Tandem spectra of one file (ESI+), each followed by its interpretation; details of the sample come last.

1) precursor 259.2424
79.0544 (23, C6H7+), 81.0701 (35, C6H9+), 83.0857 (6, C6H11+), 91.0543 (18, C7H7+), 93.0699 (42, C7H9+), 95.0856 (29, C7H11+), 105.0699 (19, C8H9+), 107.0855 (27, C8H11+), 109.1012 (11, C8H13+), 119.0856 (11, C9H11+), 121.1012 (36), 133.1011 (10), 135.1168 (26), 147.1169 (5, C11H15+), 149.1326 (13, C11H17+), 161.1325 (6, C12H17+), 163.1481 (8, C12H19+), 259.2422 (100, C19H31+ (precursor))
Interpretation: Ion formula C19H31+; adduct and structure open. Confidence 1.00. Observed at 460 s.

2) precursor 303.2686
79.0544 (37, C6H7+), 81.0337 (49, C5H5O+), 81.0701 (85, C6H9+), 91.0542 (45, C7H7+), 93.0700 (57, C7H9+), 95.0856 (79, C7H11+), 105.0700 (35, C8H9+), 107.0856 (43, C8H11+), 109.1012 (40, C8H13+), 119.0855 (45, C9H11+), 121.1012 (62), 131.0855 (29, C10H11+), 133.1011 (45), 135.1168 (44), 147.1167 (26, C11H15+), 161.1325 (28, C12H17+), 285.2582 (27, C21H33+), 303.2687 (100, C21H35O+ (precursor))
Interpretation: Ion formula C21H35O+; adduct and structure open. Confidence 1.00. Observed at 468 s.

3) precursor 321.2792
79.0544 (39, C6H7+), 81.0337 (21, C5H5O+), 81.0700 (96, C6H9+), 83.0492 (19, C5H7O+), 83.0856 (22, C6H11+), 87.0441 (33, C4H7O2+), 91.0542 (26, C7H7+), 93.0699 (50, C7H9+), 95.0855 (100, C7H11+), 105.0699 (18, C8H9+), 107.0854 (33, C8H11+), 109.1012 (44, C8H13+), 113.0597 (32, C6H9O2+), 119.0856 (27, C9H11+), 121.1012 (35), 133.1013 (19), 135.1166 (18), 321.2799 (45, C21H37O2+ (precursor))
Interpretation: Ion formula C21H37O2+; adduct and structure open. Confidence 1.00. Observed at 467 s.

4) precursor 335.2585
79.0544 (26, C6H7+), 81.0700 (83, C6H9+), 91.0543 (38, C7H7+), 93.0699 (55, C7H9+), 95.0856 (76, C7H11+), 105.0699 (27, C8H9+), 107.0856 (41, C8H11+), 109.1012 (45, C8H13+), 119.0856 (30, C9H11+), 121.1011 (60), 123.1168 (26), 131.0856 (34, C10H11+), 133.1011 (41), 135.1169 (36), 145.1013 (28, C11H13+), 219.2107 (68, C16H27+), 317.2476 (100, C21H33O2+), 335.2580 (91, C21H35O3+ (precursor))
Interpretation: Ion formula C21H35O3+; adduct and structure open. Confidence 1.00. Observed at 467 s.

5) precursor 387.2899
81.0701 (4, C6H9+), 95.0855 (5, C7H11+), 111.0442 (3), 135.0804 (9, C9H11O+), 139.0753 (4), 151.0755 (36, C9H11O2+), 161.0961 (8, C11H13O+), 163.1118 (5, C11H15O+), 173.0965 (5, C12H13O+), 175.1118 (36, C12H15O+), 176.0833 (4), 177.0911 (23, C11H13O2+), 187.1117 (3), 189.1274 (21, C13H17O+), 191.1067 (100, C12H15O2+), 205.1224 (26, C13H17O2+), 369.2798 (5, C25H37O2+), 387.2903 (24, C25H39O3+ (precursor))
Interpretation: Ion formula probably C25H39O3+. Confidence 0.89. Observed at 466 s.

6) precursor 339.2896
79.0545 (36, C6H7+), 81.0701 (88, C6H9+), 83.0857 (38, C6H11+), 85.0285 (41, C4H5O2+), 91.0543 (26, C7H7+), 93.0700 (42, C7H9+), 95.0492 (26, C6H7O+), 95.0856 (100, C7H11+), 97.1013 (33, C7H13+), 107.0855 (35, C8H11+), 109.1013 (55, C8H13+), 113.0597 (47, C6H9O2+), 121.1012 (53), 123.1169 (22), 133.1012 (25), 135.1168 (33), 303.2684 (22, C21H35O+), 321.2792 (32, C21H37O2+)
Interpretation: Ion formula C21H39O3+; adduct and structure open. Confidence 1.00. Observed at 455 s.

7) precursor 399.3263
81.0700 (27, C6H9+), 83.0856 (19, C6H11+), 90.0914 (12), 95.0855 (26, C7H11+), 97.1012 (13, C7H13+), 109.1011 (17, C8H13+), 123.1168 (13), 137.0597 (95, C8H9O2+), 149.0961 (13, C10H13O+), 151.0754 (100, C9H11O2+), 163.0753 (43, C10H11O2+), 165.0912 (32, C10H13O2+), 175.0754 (19, C11H11O2+), 177.0909 (45, C11H13O2+), 189.0909 (18, C12H13O2+), 191.1065 (58, C12H15O2+), 205.1230 (15, C13H17O2+), 399.3262 (62, C27H43O2+ (precursor))
Interpretation: Ion formula C27H43O2+; adduct and structure open. Class: Prenol lipids. Confidence 0.99. Observed at 462 s.

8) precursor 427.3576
79.0544 (2), 81.0701 (8, C6H9+), 83.0856 (3), 93.0700 (3), 95.0856 (10, C7H11+), 97.1011 (2), 107.0854 (3), 109.1014 (7, C8H13+), 121.1011 (5), 123.1166 (4), 135.0802 (3), 135.1166 (3), 137.0963 (6, C9H13O+), 149.0962 (74, C10H13O+), 165.0910 (100, C10H13O2+), 177.0912 (3), 205.1224 (37, C13H17O2+), 427.3574 (10, C29H47O2+ (precursor))
Interpretation: Ion formula C29H47O2+; adduct and structure open. Class: Prenol lipids. Confidence 1.00. Observed at 460 s.

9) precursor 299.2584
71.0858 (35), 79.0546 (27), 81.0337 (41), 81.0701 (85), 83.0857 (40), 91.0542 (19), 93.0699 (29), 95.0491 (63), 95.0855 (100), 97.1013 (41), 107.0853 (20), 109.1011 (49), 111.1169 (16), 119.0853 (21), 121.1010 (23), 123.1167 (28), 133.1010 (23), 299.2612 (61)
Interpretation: Unassigned. Observed at 450 s.

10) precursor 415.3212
81.0700 (5, C6H9+), 91.0543 (4, C7H7+), 93.0700 (4), 95.0855 (9, C7H11+), 107.0855 (3), 109.1012 (5, C8H13+), 119.0856 (100, C9H11+), 135.0804 (6, C9H11O+), 146.0600 (4), 149.0961 (4, C10H13O+), 151.0755 (21, C9H11O2+), 159.0919 (4), 165.0913 (6, C10H13O2+), 177.0911 (44, C11H13O2+), 188.0700 (7), 191.1066 (36, C12H15O2+), 205.1223 (36, C13H17O2+), 415.3220 (6, C27H43O3+ (precursor))
Interpretation: Ion formula C27H43O3+; adduct and structure open. Confidence 0.97. Observed at 448 s.

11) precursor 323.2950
79.0544 (38, C6H7+), 81.0701 (77, C6H9+), 83.0856 (34, C6H11+), 87.0441 (100, C4H7O2+), 91.0543 (22, C7H7+), 93.0699 (36, C7H9+), 95.0856 (86, C7H11+), 97.1012 (28, C7H13+), 105.0699 (19, C8H9+), 107.0855 (33, C8H11+), 109.1012 (44, C8H13+), 119.0856 (28, C9H11+), 121.1012 (48), 123.1168 (18), 133.1013 (26), 135.1170 (26), 287.2733 (20, C21H35+), 323.2944 (31, C21H39O2+ (precursor))
Interpretation: Ion formula C21H39O2+; adduct and structure open. Confidence 0.99. Observed at 465 s.

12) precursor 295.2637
71.0494 (2), 79.0544 (3), 81.0700 (5, C6H9+), 83.0855 (2), 87.0441 (10, C4H7O2+), 91.0542 (2), 93.0698 (3), 95.0491 (31, C6H7O+), 95.0855 (4, C7H11+), 97.1012 (2), 105.0701 (2), 107.0857 (2), 109.1013 (2), 113.0597 (100, C6H9O2+), 119.0854 (2), 121.1012 (3), 133.1010 (2), 295.2634 (28, C19H35O2+ (precursor))
Interpretation: Ion formula C19H35O2+; adduct and structure open. Confidence 0.99. Observed at 461 s.

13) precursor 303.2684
79.0544 (30, C6H7+), 81.0337 (68, C5H5O+), 81.0701 (53, C6H9+), 83.0856 (25, C6H11+), 91.0543 (38, C7H7+), 93.0699 (38, C7H9+), 95.0855 (54, C7H11+), 105.0699 (30, C8H9+), 107.0855 (27, C8H11+), 109.1012 (25, C8H13+), 119.0855 (27, C9H11+), 121.1012 (39), 131.0855 (27, C10H11+), 133.1012 (28), 135.1167 (23), 145.1012 (29, C11H13+), 285.2577 (37, C21H33+), 303.2682 (100, C21H35O+ (precursor))
Interpretation: Ion formula C21H35O+; adduct and structure open. Confidence 1.00. Observed at 452 s.

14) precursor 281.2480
71.0859 (16, C5H11+), 81.0700 (82, C6H9+), 83.0856 (48, C6H11+), 93.0698 (13, C7H9+), 95.0855 (100, C7H11+), 97.1012 (45, C7H13+), 107.0855 (15, C8H11+), 109.1012 (52, C8H13+), 111.1168 (13, C8H15+), 121.1012 (16), 123.1167 (25), 133.1012 (17), 147.1168 (14, C11H15+), 149.1322 (13, C11H17+), 161.1332 (13), 235.2418 (15, C17H31+), 245.2261 (36, C18H29+), 263.2366 (34, C18H31O+)
Interpretation: Ion formula C18H33O2+; adduct and structure open. Class: Fatty Acyls. Confidence 1.00. Observed at 470 s.

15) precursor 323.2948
79.0545 (34, C6H7+), 81.0701 (100, C6H9+), 83.0857 (46, C6H11+), 87.0442 (41, C4H7O2+), 91.0543 (23, C7H7+), 93.0700 (45, C7H9+), 95.0856 (92, C7H11+), 97.1012 (29, C7H13+), 107.0855 (27, C8H11+), 109.1012 (58, C8H13+), 111.0263 (21), 119.0856 (21, C9H11+), 121.1012 (47), 123.1168 (26), 133.1012 (29), 135.1167 (39), 281.2108 (29), 323.2949 (48, C21H39O2+ (precursor))
Interpretation: Ion formula C21H39O2+; adduct and structure open. Confidence 1.00. Observed at 448 s.

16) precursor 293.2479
79.0544 (11, C6H7+), 81.0701 (100, C6H9+), 83.0857 (7, C6H11+), 93.0700 (15, C7H9+), 95.0856 (91, C7H11+), 107.0855 (12, C8H11+), 109.1012 (40, C8H13+), 121.1012 (13), 123.1168 (23), 131.0856 (8, C10H11+), 135.1168 (10), 137.1325 (11, C10H17+), 149.1327 (6, C11H17+), 159.1169 (7, C12H15+), 173.1325 (8), 243.2109 (8, C18H27+), 261.2215 (9, C18H29O+), 293.2475 (16, C19H33O2+ (precursor))
Interpretation: C19H33O2+; most likely C19H32O2 as [M+H]+. No structure assigned. Class: Fatty Acyls. Confidence 0.93. Observed at 447 s.

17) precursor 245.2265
79.0544 (15, C6H7+), 81.0700 (25, C6H9+), 91.0542 (21, C7H7+), 93.0699 (23, C7H9+), 95.0855 (29, C7H11+), 105.0699 (14, C8H9+), 107.0855 (18, C8H11+), 109.1012 (11, C8H13+), 119.0855 (19, C9H11+), 121.1011 (29), 133.1011 (30), 135.1167 (11), 147.1167 (22, C11H15+), 149.1326 (12, C11H17+), 161.1324 (35, C12H17+), 163.1481 (16, C12H19+), 175.1481 (19, C13H19+), 245.2264 (100, C18H29+ (precursor))
Interpretation: Ion formula C18H29+; adduct and structure open. Confidence 1.00. Observed at 457 s.

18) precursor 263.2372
79.0544 (18, C6H7+), 81.0701 (100, C6H9+), 83.0856 (16, C6H11+), 91.0542 (14, C7H7+), 93.0699 (25, C7H9+), 95.0856 (97, C7H11+), 107.0855 (16, C8H11+), 109.1012 (52, C8H13+), 119.0855 (13, C9H11+), 121.1012 (23), 123.1168 (23), 133.1012 (18), 135.1168 (12), 147.1169 (13, C11H15+), 149.1326 (13, C11H17+), 161.1326 (14, C12H17+), 245.2265 (34, C18H29+), 263.2370 (78, C18H31O+ (precursor))
Interpretation: Ion formula C18H31O+; adduct and structure open. Class: Fatty Acyls. Confidence 1.00. Observed at 456 s.

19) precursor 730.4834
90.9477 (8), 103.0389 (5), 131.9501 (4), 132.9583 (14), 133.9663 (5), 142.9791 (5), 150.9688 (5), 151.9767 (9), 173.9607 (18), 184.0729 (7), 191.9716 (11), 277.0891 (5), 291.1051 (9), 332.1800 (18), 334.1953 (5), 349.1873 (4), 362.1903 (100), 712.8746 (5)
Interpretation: Not annotated. Observed at 457 s.

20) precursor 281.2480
71.0858 (22, C5H11+), 81.0701 (95, C6H9+), 83.0857 (45, C6H11+), 85.1013 (12, C6H13+), 93.0700 (14, C7H9+), 95.0856 (100, C7H11+), 97.1013 (34, C7H13+), 107.0856 (14, C8H11+), 109.1012 (54, C8H13+), 119.0857 (12, C9H11+), 123.1169 (23), 133.1012 (15), 137.1324 (12, C10H17+), 147.1167 (12, C11H15+), 235.2423 (11, C17H31+), 245.2262 (27, C18H29+), 263.2368 (20, C18H31O+), 264.2404 (12)
Interpretation: Ion formula C18H33O2+; adduct and structure open. Confidence 1.00. Observed at 449 s.

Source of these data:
Listed for the study as a whole: Homo sapiens, Solanum lycopersicum
Instrument: Q Exactive
Study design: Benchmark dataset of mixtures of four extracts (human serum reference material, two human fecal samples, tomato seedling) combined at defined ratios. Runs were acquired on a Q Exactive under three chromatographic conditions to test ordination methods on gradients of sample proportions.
Material: mixture of extracts
Group: mixture percent fecal 1_fecal 2_tomato_serum: 40_20_20_20
Extract: 70/30 methanol/water, SPE
Method: C18-RTshift chromatography, positive mode, Q Exactive
Data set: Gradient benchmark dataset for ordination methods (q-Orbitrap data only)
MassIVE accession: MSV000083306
